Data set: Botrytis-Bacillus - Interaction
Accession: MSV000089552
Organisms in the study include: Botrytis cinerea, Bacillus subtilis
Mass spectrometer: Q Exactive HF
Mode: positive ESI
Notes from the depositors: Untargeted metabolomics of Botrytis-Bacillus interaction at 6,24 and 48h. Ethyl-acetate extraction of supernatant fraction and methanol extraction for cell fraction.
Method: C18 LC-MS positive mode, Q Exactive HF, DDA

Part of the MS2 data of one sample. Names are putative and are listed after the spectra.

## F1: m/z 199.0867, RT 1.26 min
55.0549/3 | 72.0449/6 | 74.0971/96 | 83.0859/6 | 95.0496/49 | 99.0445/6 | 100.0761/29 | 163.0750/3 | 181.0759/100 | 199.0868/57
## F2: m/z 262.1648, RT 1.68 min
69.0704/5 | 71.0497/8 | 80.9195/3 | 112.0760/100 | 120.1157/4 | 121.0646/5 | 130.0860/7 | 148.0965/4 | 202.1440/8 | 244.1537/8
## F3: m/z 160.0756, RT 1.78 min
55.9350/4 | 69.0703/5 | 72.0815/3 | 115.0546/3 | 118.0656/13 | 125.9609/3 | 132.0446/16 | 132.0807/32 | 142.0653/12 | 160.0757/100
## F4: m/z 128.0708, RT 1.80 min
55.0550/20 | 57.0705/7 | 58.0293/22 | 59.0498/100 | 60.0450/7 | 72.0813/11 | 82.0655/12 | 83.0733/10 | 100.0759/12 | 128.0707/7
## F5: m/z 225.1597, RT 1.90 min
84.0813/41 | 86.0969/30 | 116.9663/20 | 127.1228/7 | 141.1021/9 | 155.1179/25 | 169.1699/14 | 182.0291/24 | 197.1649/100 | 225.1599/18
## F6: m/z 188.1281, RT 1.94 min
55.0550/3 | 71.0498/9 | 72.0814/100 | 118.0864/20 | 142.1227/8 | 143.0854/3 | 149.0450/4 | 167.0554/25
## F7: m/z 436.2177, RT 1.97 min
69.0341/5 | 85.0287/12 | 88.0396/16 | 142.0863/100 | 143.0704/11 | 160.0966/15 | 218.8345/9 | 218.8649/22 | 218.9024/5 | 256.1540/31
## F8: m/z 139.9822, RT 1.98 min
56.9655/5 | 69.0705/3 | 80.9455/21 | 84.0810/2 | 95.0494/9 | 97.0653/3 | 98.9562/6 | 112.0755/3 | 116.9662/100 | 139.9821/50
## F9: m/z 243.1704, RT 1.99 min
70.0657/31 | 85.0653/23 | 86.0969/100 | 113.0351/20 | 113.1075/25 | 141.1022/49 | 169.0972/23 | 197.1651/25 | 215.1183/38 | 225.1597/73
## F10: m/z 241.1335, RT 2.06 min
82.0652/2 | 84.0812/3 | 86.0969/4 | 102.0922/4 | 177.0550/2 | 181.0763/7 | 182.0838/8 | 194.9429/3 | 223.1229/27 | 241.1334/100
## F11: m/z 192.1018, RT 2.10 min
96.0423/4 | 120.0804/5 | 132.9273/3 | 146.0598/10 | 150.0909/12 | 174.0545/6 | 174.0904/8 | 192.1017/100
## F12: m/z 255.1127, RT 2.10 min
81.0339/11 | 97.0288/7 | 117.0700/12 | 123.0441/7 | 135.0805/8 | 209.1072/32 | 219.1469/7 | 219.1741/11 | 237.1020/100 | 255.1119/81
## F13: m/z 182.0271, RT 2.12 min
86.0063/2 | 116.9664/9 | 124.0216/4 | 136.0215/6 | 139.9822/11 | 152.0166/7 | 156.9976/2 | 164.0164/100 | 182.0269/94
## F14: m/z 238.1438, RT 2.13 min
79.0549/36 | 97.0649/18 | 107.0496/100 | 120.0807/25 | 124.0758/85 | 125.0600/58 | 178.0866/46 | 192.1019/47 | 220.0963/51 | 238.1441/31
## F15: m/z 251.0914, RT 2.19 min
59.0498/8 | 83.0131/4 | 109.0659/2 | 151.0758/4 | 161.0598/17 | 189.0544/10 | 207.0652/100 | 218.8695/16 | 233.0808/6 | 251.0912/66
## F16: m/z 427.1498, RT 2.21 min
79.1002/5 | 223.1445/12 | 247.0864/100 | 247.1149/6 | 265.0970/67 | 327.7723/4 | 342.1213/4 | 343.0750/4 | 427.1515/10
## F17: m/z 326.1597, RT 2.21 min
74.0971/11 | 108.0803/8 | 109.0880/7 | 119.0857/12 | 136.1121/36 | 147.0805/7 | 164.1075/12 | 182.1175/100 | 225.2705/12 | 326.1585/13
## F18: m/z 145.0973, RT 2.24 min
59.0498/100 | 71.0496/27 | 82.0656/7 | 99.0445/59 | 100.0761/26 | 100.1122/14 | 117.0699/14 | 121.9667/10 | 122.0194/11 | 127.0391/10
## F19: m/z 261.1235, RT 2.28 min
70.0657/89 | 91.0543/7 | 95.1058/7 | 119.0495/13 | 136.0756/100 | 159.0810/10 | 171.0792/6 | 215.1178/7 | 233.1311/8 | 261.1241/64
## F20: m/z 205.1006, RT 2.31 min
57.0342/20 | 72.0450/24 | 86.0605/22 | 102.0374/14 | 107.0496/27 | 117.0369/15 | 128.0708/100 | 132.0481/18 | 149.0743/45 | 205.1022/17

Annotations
F1 (199.0867): C12H11N2O+; most likely C12H10N2O as [M+H]+. No structure assigned.
Annotated peaks: 199.0868 precursor; 181.0759 C12H9N2+ (loss of H2O); 95.0496 C6H7O+; 72.0449 C3H6NO+
Ranked candidates for C12H10N2O [M+H]+: OCc1nccc2c1[nH]c1ccccc12 18%; 9H-pyrido[3,4-b]indol-3-ylmethanol, OCc1cc2c(cn1)[nH]c1ccccc12 9%; not listed 73%
F2 (262.1648): C12H24NO5+; most likely C12H23NO5 as [M+H]+. No structure assigned.
Annotated peaks: 202.1440 C10H20NO3+ (loss of C2H4O2); 148.0965 C6H14NO3+; 130.0860 C6H12NO2+; 121.0646 C8H9O+; 112.0760 C6H10NO+; 71.0497 C4H7O+; 69.0704 C5H9+
F3 (160.0756): Composition C10H10NO+; not identified further.
Annotated peaks: 160.0757 precursor; 142.0653 C10H8N+ (loss of H2O); 132.0807 C9H10N+ (loss of CO); 132.0446 C8H6NO+ (loss of C2H4); 118.0656 C8H8N+ (loss of C2H2O); 115.0546 C9H7+ (loss of CH3NO)
F4 (128.0708): Composition C6H10NO2+; not identified further.
Annotated peaks: 128.0707 precursor; 100.0759 C5H10NO+ (loss of CO); 82.0655 C5H8N+ (loss of CH2O2); 72.0813 C4H10N+ (loss of C2O2); 60.0450 C2H6NO+ (loss of C4H4O); 59.0498 C3H7O+ (loss of C3H3NO); 58.0293 C2H4NO+ (loss of C4H6O); 57.0705 C4H9+ (loss of C2HNO2); 55.0550 C4H7+ (loss of C2H3NO2)
F5 (225.1597): Composition C12H21N2O2+; not identified further.
Annotated peaks: 225.1599 precursor; 197.1649 C11H21N2O+ (loss of CO); 169.1699 C10H21N2+ (loss of C2O2); 155.1179 C8H15N2O+ (loss of C4H6O); 141.1021 C7H13N2O+ (loss of C5H8O); 127.1228 C7H15N2+ (loss of C5H6O2); 86.0969 C5H12N+; 84.0813 C5H10N+
F6 (188.1281): C9H18NO3+; most likely C9H17NO3 as [M+H]+. No structure assigned. Likely class: Carboxylic acids and derivatives.
Annotated peaks: 142.1227 C8H16NO+ (loss of CH2O2); 118.0864 C5H12NO2+ (loss of C4H6O); 72.0814 C4H10N+; 71.0498 C4H7O+
Ranked candidates for C9H17NO3 [M+H]+: 3-methyl-2-(2-methylpropanoylamino)butanoic acid, CC(C)C(=O)NC(C(=O)O)C(C)C 7%; 2-(butanoylamino)pentanoic acid, CCCC(=O)NC(CCC)C(=O)O 3%; not listed 90%
F7 (436.2177): Composition C19H34NO10+; not identified further.
Annotated peaks: 256.1540 C13H22NO4+; 160.0966 C7H14NO3+; 143.0704 C7H11O3+; 142.0863 C7H12NO2+; 88.0396 C3H6NO2+; 85.0287 C4H5O2+; 69.0341 C4H5O+
F8 (139.9822): Unassigned.
F9 (243.1704): C12H23N2O3+; most likely C12H22N2O3 as [M+H]+. No structure assigned. Likely class: Carboxylic acids and derivatives.
Annotated peaks: 225.1597 C12H21N2O2+ (loss of H2O); 197.1651 C11H21N2O+ (loss of CH2O2); 169.0972 C8H13N2O2+ (loss of C4H10O); 141.1022 C7H13N2O+; 113.1075 C6H13N2+; 113.0351 C4H5N2O2+; 86.0969 C5H12N+; 85.0653 C5H9O+; 70.0657 C4H8N+
F10 (241.1335): C15H17N2O+; most likely C15H16N2O as [M+H]+. No structure assigned.
Annotated peaks: 241.1334 precursor; 223.1229 C15H15N2+ (loss of H2O); 182.0838 C12H10N2+•; 181.0763 C12H9N2+ (loss of C3H8O); 102.0922 C5H12NO+; 86.0969 C5H12N+; 84.0812 C5H10N+; 82.0652 C5H8N+
Ranked candidates for C15H16N2O [M+H]+: CC(O)CCc1nccc2c1[nH]c1ccccc12 (in silico) 5%; 4-(9H-pyrido[3,4-b]indol-1-yl)butan-1-ol, OCCCCc1nccc2c1[nH]c1ccccc12 4%; 2-methyl-3-(9H-pyrido[3,4-b]indol-1-yl)propan-1-ol, CC(CO)Cc1nccc2c1[nH]c1ccccc12 4%; not listed 87%
F11 (192.1018): Composition C11H14NO2+; not identified further.
Annotated peaks: 192.1017 precursor; 150.0909 C9H12NO+ (loss of C2H2O); 146.0598 C9H8NO+ (loss of C2H6O); 120.0804 C8H10N+ (loss of C3H4O2)
F12 (255.1127): C15H15N2O2+; most likely C15H14N2O2 as [M+H]+. No structure assigned.
Annotated peaks: 255.1119 precursor; 237.1020 C15H13N2O+ (loss of H2O); 209.1072 C14H13N2+ (loss of CH2O2); 135.0805 C9H11O+; 123.0441 C7H7O2+; 117.0700 C9H9+; 97.0288 C5H5O2+; 81.0339 C5H5O+
Ranked candidates for C15H14N2O2 [M+H]+: Oxopropaline G, Cc1cnc(C(=O)CCO)c2[nH]c3ccccc3c12 9%; O=C(O)CCCc1nccc2c1[nH]c1ccccc12 (in silico) 6%; 3-benzo[g]quinoxalin-3-ylpropane-1,2-diol, OCC(O)Cc1cnc2cc3ccccc3cc2n1 4%; Cc1cc(CO)[nH]c1C=C1C(=O)Nc2ccccc21 3%; CC(O)c1cccc2nc3c(CO)cccc3nc12 (in silico) 3%; not listed 75%
F13 (182.0271): C8H8NO2S+; most likely C8H7NO2S as [M+H]+. No structure assigned.
Annotated peaks: 182.0269 precursor; 164.0164 C8H6NOS+ (loss of H2O); 152.0166 C7H6NOS+ (loss of CH2O); 136.0215 C7H6NS+ (loss of CH2O2)
Ranked candidates for C8H7NO2S [M+H]+: OCc1ccc(-c2nccs2)o1 (in silico) 21%; not listed 79%
F14 (238.1438): Best ion formula, uncertain: C13H20NO3+.
Annotated peaks: 238.1441 precursor; 192.1019 C11H14NO2+ (loss of C2H6O); 178.0866 C10H12NO2+ (loss of C3H8O); 125.0600 C7H9O2+; 124.0758 C7H10NO+; 120.0807 C8H10N+; 107.0496 C7H7O+; 97.0649 C6H9O+; 79.0549 C6H7+
F15 (251.0914): C13H15O5+; most likely C13H14O5 as [M+H]+. No structure assigned.
Annotated peaks: 251.0912 precursor; 233.0808 C13H13O4+ (loss of H2O); 207.0652 C11H11O4+ (loss of C2H4O); 189.0544 C11H9O3+ (loss of C2H6O2); 161.0598 C10H9O2+ (loss of C3H6O3); 59.0498 C3H7O+
F16 (427.1498): Composition C22H23N2O7+; not identified further.
Annotated peaks: 427.1515 precursor; 265.0970 C16H13N2O2+; 247.0864 C16H11N2O+
F17 (326.1597): C16H24NO6+; most likely C16H23NO6 as [M+H]+. No structure assigned.
Annotated peaks: 326.1585 precursor; 182.1175 C10H16NO2+; 164.1075 C10H14NO+; 147.0805 C10H11O+; 136.1121 C9H14N+; 119.0857 C9H11+; 108.0803 C7H10N+; 74.0971 C4H12N+
Ranked candidates for C16H23NO6 [M+H]+: Monocrotaline, CC1C(=O)OC2CCN3CC=C(COC(=O)C(C)(O)C1(C)O)C23 21%; not listed 79%
F18 (145.0973): Composition C6H13N2O2+; not identified further.
Annotated peaks: 100.0761 C5H10NO+ (loss of CH3NO); 99.0445 C5H7O2+ (loss of CH6N2); 82.0656 C5H8N+ (loss of CH5NO2); 71.0496 C4H7O+ (loss of C2H6N2O); 59.0498 C3H7O+ (loss of C3H6N2O)
F19 (261.1235): Composition C14H17N2O3+; not identified further. Likely class: Carboxylic acids and derivatives.
Annotated peaks: 261.1241 precursor; 215.1178 C13H15N2O+ (loss of CH2O2); 159.0810 C11H11O+; 136.0756 C8H10NO+; 119.0495 C8H7O+; 91.0543 C7H7+; 70.0657 C4H8N+
F20 (205.1006): Composition C8H17N2O2S+; not identified further. Likely class: Carboxylic acids and derivatives.
Annotated peaks: 205.1022 precursor; 149.0743 C5H13N2OS+ (loss of C3H4O); 132.0481 C5H10NOS+ (loss of C3H7NO); 128.0708 C6H10NO2+ (loss of C2H7NS); 117.0369 C5H9OS+ (loss of C3H8N2O); 107.0496 C7H7O+ (loss of CH10N2OS); 102.0374 C4H8NS+; 86.0605 C4H8NO+; 72.0450 C3H6NO+; 57.0342 C3H5O+
